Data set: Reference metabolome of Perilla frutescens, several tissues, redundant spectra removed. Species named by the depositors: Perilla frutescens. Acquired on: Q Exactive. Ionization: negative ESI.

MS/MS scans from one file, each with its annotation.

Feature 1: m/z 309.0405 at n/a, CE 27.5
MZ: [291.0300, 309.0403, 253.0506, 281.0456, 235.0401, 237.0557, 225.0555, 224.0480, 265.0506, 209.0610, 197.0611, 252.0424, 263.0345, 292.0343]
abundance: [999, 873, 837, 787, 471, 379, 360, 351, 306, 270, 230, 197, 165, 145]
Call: Ion formula C17H9O6-; adduct and structure open. Confidence 1.00.

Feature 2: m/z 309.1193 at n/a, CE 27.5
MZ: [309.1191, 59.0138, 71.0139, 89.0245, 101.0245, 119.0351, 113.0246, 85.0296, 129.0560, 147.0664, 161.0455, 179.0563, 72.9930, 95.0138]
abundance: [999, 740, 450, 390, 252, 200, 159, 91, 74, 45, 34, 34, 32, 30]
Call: Level 3: related to the [M-H]- ion of Trehalose, OCC1OC(OC2OC(CO)C(O)C(O)C2O)C(O)C(O)C1O, with -O2 (-31.9898 Da). That gives C12H22O9 ([M-H]-). Likely change: two oxygens fewer.

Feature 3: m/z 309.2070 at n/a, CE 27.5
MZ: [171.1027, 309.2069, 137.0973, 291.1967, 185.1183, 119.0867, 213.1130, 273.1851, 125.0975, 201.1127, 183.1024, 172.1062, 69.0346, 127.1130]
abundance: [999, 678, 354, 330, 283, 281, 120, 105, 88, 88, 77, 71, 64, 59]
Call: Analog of FA 18:2;O3; mass difference -18.0106, -H2O. That gives C18H29O4-. Treat the relationship as a lead only.

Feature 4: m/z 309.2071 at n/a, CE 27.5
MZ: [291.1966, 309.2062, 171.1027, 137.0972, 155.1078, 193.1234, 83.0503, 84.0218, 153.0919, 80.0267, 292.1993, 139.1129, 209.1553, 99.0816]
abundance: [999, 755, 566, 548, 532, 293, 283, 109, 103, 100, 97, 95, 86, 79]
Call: Ion formula C18H29O4-; adduct and structure open. Confidence 1.00.

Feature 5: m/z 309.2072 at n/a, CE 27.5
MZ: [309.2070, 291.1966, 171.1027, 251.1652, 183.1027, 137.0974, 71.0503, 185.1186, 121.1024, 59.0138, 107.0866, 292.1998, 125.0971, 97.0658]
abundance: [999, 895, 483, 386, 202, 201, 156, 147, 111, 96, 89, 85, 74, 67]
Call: Ion formula C18H29O4-; adduct and structure open. Confidence 1.00.

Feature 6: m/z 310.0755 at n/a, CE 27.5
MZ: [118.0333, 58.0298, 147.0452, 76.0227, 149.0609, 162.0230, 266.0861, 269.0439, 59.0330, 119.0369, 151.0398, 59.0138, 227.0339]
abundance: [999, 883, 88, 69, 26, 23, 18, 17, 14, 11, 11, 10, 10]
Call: Ion C14H16NO5S-; neutral C14H17NO5S, RDBE 7; structure open.

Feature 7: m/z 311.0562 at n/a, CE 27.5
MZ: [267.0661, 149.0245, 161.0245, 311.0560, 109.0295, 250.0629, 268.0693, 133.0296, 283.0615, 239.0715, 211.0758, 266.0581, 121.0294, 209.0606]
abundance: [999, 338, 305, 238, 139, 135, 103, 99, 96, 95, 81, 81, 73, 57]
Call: Ion formula C17H11O6-; adduct and structure open. Confidence 1.00.

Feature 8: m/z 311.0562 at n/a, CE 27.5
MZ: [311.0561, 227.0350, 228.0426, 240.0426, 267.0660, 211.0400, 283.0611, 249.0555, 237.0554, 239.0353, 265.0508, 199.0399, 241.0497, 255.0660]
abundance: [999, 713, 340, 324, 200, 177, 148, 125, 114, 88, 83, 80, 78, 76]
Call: Ion formula C17H11O6-; adduct and structure open. Confidence 1.00.

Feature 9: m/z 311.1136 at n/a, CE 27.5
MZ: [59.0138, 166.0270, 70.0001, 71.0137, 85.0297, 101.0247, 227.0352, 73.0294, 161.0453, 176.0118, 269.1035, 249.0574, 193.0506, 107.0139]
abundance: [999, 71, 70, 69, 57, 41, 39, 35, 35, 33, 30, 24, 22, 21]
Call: Likely formula C15H20O7 ([M-H]-, ion C15H19O7-). Confidence 0.97.
Chance of each structure for C15H20O7 [M-H]-: CC(=O)OCC1OC(OCc2ccccc2)C(O)C(O)C1O (0.20) | other (0.80)

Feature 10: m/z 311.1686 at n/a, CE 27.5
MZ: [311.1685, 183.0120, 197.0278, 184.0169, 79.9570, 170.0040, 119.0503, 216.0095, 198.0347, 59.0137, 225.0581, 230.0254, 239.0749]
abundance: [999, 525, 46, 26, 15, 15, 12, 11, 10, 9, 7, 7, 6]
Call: Likely formula C17H28O3S ([M-H]-, ion C17H27O3S-). Confidence 0.99.
Chance of each structure for C17H28O3S [M-H]-: 4-undecan-3-ylbenzenesulfonic acid, CCCCCCCCC(CC)c1ccc(S(=O)(=O)O)cc1 (0.13) | 4-undecan-6-ylbenzenesulfonic acid, CCCCCC(CCCCC)c1ccc(S(=O)(=O)O)cc1 (0.11) | C11-LAS, CCCCCCC(CCCC)c1ccc(S(=O)(=O)O)cc1 (0.07) | 4-undecan-2-ylbenzenesulfonic acid, CCCCCCCCCC(C)c1ccc(S(=O)(=O)O)cc1 (0.07) | other (0.62)

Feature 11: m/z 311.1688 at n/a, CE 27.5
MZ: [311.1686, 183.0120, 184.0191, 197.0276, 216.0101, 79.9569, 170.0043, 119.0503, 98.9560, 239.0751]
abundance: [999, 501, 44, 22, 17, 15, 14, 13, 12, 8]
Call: Likely formula C17H28O3S ([M-H]-, ion C17H27O3S-). Confidence 0.99.
Chance of each structure for C17H28O3S [M-H]-: 4-undecan-3-ylbenzenesulfonic acid, CCCCCCCCC(CC)c1ccc(S(=O)(=O)O)cc1 (0.13) | 4-undecan-6-ylbenzenesulfonic acid, CCCCCC(CCCCC)c1ccc(S(=O)(=O)O)cc1 (0.11) | C11-LAS, CCCCCCC(CCCC)c1ccc(S(=O)(=O)O)cc1 (0.07) | 4-undecan-2-ylbenzenesulfonic acid, CCCCCCCCCC(C)c1ccc(S(=O)(=O)O)cc1 (0.07) | other (0.62)

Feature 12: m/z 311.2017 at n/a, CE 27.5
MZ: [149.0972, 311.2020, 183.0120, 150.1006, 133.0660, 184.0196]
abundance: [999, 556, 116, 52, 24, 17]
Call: Likely formula C21H28O2 ([M-H]-, ion C21H27O2-). Confidence 1.00.
Chance of each structure for C21H28O2 [M-H]-: 4-tert-butyl-2-[(5-tert-butyl-2-hydroxyphenyl)methyl]phenol, CC(C)(C)c1ccc(O)c(Cc2cc(C(C)(C)C)ccc2O)c1 (0.13) | Cc1ccc(C(C)C)c(O)c1Cc1c(C)ccc(C(C)C)c1O (0.09) | 2-tert-butyl-6-[(3-tert-butyl-2-hydroxyphenyl)methyl]phenol, CC(C)(C)c1cccc(Cc2cccc(C(C)(C)C)c2O)c1O (0.05) | 4-butan-2-yl-2-[(5-butan-2-yl-2-hydroxyphenyl)methyl]phenol, CCC(C)c1ccc(O)c(Cc2cc(C(C)CC)ccc2O)c1 (0.04) | Cc1cc(Cc2cc(C)c(C(C)C)cc2O)c(O)cc1C(C)C (0.03) | other (0.66)

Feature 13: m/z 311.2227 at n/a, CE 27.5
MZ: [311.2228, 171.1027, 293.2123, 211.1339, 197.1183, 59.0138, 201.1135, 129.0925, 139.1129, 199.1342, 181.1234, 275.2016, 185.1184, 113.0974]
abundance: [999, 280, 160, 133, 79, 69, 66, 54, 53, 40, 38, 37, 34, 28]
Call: Likely formula C18H32O4 ([M-H]-, ion C18H31O4-). Confidence 0.98.
Chance of each structure for C18H32O4 [M-H]-: CCCCCC1OC1CC1OC1CCCCCCCC(=O)O (0.16) | other (0.84)

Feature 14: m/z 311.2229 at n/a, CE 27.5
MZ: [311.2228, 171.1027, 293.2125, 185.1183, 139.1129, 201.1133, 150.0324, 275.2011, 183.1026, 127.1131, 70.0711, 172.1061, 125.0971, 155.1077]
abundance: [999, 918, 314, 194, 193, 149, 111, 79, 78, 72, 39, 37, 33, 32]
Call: Ion formula C18H31O4-; adduct and structure open. Confidence 1.00.

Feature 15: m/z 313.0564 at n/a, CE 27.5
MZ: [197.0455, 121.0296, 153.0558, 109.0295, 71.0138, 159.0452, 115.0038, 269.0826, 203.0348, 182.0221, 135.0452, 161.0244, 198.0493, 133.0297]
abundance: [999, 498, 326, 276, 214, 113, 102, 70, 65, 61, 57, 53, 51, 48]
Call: Likely formula C13H14O9 ([M-H]-, ion C13H13O9-). Likely class: Benzene and substituted derivatives. Confidence 0.97.
Chance of each structure for C13H14O9 [M-H]-: COc1cc(C(=O)OC(CC(=O)O)C(=O)O)cc(OC)c1O (in silico) (0.22) | other (0.78)

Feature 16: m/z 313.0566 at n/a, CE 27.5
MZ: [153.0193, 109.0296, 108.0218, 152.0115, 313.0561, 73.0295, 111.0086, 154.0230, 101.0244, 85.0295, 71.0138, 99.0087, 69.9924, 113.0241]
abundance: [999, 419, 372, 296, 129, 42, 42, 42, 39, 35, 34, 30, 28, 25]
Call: Likely formula C13H14O9 ([M-H]-, ion C13H13O9-). Confidence 0.99.
Chance of each structure for C13H14O9 [M-H]-: O=C(O)c1cc(OC2OC(CO)C(O)C(=O)C2O)ccc1O (in silico) (0.20) | other (0.80)

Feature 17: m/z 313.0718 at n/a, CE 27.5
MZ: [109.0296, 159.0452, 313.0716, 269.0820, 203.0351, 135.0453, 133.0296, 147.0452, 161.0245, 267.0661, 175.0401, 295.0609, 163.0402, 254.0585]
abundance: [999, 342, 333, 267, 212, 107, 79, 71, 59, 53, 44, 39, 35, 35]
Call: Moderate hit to salvianolic acid F, O=C(O)C=Cc1ccc(O)c(O)c1C=Cc1ccc(O)c(O)c1; C17H14O6 as [M-H]-. The formula is firmer than the structure.

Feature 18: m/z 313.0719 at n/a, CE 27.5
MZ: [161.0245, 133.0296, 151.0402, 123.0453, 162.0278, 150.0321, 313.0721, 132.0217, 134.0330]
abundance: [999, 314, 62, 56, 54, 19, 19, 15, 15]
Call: Ion formula C17H13O6-; adduct and structure open. Confidence 1.00.

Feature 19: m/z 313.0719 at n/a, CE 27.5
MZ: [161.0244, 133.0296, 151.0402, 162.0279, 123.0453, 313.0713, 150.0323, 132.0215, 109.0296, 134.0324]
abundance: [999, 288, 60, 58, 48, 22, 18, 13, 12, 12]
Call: Ion formula C17H13O6-; adduct and structure open. Confidence 1.00.

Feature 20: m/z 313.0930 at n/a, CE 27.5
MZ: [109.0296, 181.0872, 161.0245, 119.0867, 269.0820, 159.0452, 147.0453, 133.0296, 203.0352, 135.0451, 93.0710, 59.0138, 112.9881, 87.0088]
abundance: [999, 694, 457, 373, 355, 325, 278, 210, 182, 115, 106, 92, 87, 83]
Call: Likely formula C14H18O8 ([M-H]-, ion C14H17O8-). Confidence 0.98.

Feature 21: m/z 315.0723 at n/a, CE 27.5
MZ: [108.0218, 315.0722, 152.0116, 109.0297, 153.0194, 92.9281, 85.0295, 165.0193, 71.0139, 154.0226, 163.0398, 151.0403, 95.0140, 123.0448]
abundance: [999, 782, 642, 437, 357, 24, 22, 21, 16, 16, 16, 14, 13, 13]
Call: Likely formula C13H16O9 ([M-H]-, ion C13H15O9-). Confidence 1.00.
Chance of each structure for C13H16O9 [M-H]-: gentisic acid 5-O-beta-glucoside, O=C(O)c1cc(OC2OC(CO)C(O)C(O)C2O)ccc1O (0.15) | Protocatechuic acid 4-O-beta-glucoside, O=C(O)c1ccc(OC2OC(CO)C(O)C(O)C2O)c(O)c1 (0.04) | 2,3-dihydroxybenzoic acid 3-O-glucoside, O=C(O)c1cccc(OC2OC(CO)C(O)C(O)C2O)c1O (0.03) | 2,5-dihydroxybenzoic acid 2-O-glucoside, O=C(O)c1cc(O)ccc1OC1OC(CO)C(O)C(O)C1O (0.03) | other (0.75)

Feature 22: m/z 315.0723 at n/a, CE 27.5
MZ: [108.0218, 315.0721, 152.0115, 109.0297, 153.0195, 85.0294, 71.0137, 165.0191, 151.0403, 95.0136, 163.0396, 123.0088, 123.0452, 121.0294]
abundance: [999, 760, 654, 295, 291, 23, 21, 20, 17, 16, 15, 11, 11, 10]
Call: Likely formula C13H16O9 ([M-H]-, ion C13H15O9-). Likely class: Organooxygen compounds. Confidence 1.00.
Chance of each structure for C13H16O9 [M-H]-: gentisic acid 5-O-beta-glucoside, O=C(O)c1cc(OC2OC(CO)C(O)C(O)C2O)ccc1O (0.15) | Protocatechuic acid 4-O-beta-glucoside, O=C(O)c1ccc(OC2OC(CO)C(O)C(O)C2O)c(O)c1 (0.04) | 2,3-dihydroxybenzoic acid 3-O-glucoside, O=C(O)c1cccc(OC2OC(CO)C(O)C(O)C2O)c1O (0.03) | 2,5-dihydroxybenzoic acid 2-O-glucoside, O=C(O)c1cc(O)ccc1OC1OC(CO)C(O)C(O)C1O (0.03) | other (0.75)

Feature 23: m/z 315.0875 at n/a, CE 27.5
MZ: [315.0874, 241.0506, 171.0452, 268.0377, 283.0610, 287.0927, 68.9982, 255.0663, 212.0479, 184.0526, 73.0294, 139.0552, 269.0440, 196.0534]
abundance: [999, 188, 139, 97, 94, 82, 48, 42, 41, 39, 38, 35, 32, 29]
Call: Ion formula C17H15O6-; adduct and structure open. Confidence 1.00.

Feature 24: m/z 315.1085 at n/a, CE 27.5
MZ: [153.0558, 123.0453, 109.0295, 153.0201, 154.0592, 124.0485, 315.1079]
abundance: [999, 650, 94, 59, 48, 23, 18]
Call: Ion formula C14H19O8-; adduct and structure open. Likely class: Organooxygen compounds. Confidence 1.00.

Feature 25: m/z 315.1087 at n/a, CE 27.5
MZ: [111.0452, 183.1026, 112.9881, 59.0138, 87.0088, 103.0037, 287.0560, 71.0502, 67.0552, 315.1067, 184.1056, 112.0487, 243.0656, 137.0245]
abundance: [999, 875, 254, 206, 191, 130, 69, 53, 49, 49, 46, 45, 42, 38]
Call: Likely formula C14H20O8 ([M-H]-, ion C14H19O8-). Confidence 0.92.

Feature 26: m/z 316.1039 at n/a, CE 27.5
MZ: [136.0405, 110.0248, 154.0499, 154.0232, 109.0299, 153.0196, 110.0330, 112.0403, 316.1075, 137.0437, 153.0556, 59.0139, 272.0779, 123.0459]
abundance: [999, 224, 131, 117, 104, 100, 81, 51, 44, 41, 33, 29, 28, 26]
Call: Likely formula C13H19NO8 ([M-H]-, ion C13H18NO8-). Confidence 0.89.

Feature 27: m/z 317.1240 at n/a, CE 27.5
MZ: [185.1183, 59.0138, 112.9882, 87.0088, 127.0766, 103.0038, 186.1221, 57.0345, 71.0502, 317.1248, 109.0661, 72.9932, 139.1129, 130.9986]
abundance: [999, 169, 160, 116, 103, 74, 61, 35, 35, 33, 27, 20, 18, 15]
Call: Ion formula C14H21O8-; adduct and structure open. Confidence 1.00.

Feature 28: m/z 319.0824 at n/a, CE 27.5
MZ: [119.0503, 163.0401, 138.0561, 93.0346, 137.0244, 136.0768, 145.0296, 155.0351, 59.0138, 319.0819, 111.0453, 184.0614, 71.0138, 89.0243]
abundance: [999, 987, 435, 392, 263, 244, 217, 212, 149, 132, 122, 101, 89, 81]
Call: Ion formula C16H15O7-; adduct and structure open. Confidence 1.00.

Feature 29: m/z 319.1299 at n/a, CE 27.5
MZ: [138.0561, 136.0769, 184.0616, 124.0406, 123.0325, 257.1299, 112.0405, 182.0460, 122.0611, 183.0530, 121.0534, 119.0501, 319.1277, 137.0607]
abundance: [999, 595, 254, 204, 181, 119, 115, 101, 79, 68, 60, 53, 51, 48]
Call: Ion formula C16H19N2O5-; adduct and structure open. Confidence 0.97.

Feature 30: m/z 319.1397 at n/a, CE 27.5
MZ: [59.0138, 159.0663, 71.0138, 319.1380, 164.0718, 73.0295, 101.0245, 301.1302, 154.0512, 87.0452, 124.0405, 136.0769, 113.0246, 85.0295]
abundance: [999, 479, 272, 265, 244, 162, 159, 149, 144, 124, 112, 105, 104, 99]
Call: Formula C14H24O8 ([M-H]-), rings plus double bonds: 3. No structure assigned.

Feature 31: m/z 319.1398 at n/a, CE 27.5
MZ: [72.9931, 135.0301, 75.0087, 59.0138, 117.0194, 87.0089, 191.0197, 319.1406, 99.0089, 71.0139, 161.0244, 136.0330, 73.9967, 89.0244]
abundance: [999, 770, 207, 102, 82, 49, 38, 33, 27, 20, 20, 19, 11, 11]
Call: Likely formula C14H24O8 ([M-H]-, ion C14H23O8-). Confidence 0.79.

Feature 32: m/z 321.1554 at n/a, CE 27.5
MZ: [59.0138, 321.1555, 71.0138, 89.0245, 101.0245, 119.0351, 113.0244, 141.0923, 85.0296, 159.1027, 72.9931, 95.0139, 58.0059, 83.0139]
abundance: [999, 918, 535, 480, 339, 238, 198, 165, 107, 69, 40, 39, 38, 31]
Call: Likely formula C14H26O8 ([M-H]-, ion C14H25O8-). Confidence 0.99.

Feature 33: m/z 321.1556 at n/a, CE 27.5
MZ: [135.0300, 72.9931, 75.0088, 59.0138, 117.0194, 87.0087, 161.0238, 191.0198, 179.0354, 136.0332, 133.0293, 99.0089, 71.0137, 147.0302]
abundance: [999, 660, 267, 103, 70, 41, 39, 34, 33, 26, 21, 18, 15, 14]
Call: Ion formula C14H25O8-; adduct and structure open. Confidence 0.97.
Chance of each structure for C14H26O8 [M-H]-: 2,3,4,5-tetrahydroxy-6-octoxy-6-oxohexanoic acid, CCCCCCCCOC(=O)C(O)C(O)C(O)C(O)C(=O)O (0.09) | dibutyl (2S,3R,4S,5R)-2,3,4,5-tetrahydroxyhexanedioate, CCCCOC(=O)C(O)C(O)C(O)C(O)C(=O)OCCCC (0.04) | other (0.87)
